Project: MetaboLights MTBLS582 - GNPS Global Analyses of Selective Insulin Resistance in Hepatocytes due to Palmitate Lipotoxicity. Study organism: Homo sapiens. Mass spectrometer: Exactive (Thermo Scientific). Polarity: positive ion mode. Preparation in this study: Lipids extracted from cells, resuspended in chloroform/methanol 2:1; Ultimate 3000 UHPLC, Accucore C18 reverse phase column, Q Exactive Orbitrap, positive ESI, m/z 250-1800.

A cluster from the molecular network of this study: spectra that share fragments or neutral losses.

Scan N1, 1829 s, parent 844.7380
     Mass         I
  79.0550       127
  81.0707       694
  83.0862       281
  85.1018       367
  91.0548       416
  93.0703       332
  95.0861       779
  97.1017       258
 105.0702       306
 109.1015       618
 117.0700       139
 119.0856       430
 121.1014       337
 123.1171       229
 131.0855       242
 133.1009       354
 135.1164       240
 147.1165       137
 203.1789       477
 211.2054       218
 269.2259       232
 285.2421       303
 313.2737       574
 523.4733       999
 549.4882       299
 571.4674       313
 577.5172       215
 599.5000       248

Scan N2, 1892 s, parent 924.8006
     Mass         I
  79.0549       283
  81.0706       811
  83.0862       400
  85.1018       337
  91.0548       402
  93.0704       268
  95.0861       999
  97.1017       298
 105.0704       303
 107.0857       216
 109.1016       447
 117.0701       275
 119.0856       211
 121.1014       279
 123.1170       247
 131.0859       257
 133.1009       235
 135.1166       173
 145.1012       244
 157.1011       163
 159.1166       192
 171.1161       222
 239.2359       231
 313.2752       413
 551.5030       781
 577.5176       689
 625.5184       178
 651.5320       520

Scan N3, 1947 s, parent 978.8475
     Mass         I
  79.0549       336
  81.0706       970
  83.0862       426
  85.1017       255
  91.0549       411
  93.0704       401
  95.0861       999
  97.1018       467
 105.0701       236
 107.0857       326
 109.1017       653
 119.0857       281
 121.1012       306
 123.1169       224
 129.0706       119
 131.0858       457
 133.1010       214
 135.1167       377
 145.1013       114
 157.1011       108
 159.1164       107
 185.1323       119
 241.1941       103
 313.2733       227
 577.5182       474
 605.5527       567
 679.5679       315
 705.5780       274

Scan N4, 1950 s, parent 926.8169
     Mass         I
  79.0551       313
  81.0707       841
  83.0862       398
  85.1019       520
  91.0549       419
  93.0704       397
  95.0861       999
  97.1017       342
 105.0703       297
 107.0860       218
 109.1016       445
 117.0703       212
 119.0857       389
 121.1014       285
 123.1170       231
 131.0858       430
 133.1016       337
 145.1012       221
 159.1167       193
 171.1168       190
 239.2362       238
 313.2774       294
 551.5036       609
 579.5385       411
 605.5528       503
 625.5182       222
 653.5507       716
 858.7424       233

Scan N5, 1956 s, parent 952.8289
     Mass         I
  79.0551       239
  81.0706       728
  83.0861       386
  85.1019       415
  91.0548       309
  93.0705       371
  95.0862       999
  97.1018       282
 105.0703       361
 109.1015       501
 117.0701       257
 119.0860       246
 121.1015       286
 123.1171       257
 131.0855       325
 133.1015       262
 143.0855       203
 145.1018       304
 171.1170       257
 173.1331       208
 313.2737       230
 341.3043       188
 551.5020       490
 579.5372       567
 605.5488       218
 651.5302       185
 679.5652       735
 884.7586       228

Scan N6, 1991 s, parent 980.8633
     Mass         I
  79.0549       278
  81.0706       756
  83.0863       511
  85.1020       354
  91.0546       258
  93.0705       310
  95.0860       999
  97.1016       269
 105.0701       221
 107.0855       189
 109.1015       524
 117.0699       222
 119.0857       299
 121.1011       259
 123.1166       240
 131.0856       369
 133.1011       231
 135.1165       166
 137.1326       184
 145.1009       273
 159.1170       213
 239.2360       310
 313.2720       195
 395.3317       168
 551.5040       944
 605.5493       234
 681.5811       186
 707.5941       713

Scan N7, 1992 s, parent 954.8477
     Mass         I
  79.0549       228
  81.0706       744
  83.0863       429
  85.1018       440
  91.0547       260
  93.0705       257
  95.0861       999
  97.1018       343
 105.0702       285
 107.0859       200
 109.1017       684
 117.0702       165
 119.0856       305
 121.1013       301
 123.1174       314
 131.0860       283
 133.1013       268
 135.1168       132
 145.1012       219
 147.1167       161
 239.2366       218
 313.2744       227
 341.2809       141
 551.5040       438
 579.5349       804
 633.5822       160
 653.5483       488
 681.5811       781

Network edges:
N7 to N6: +26.0156, +C2H2
N2 to N6: +56.0627, +C4H8
N4 to N6: +54.0464, +C4H6
N5 to N7: +2.0189, +H2
N2 to N3: +54.0469, +C4H6
N1 to N4: +82.0789, +C6H10

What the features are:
N6: [M+NH4]+ of TG 60:6, C63H110O6 (rule-based lipid annotation).
N7: triacylglycerol; TG 58:5; C61H108O6; [M+NH4]+.
N2: Likely formula C59H102O6 ([M+NH4]+, ion C59H106NO6+). Class: Glycerolipids.
N4: The ion is C59H108NO6+.
N5: The ion is C61H110NO6+.
N3: The ion is C63H112NO6+. Class: Glycerolipids.
N1: Likely formula C53H94O6 ([M+NH4]+, ion C53H98NO6+). Class: Glycerolipids.
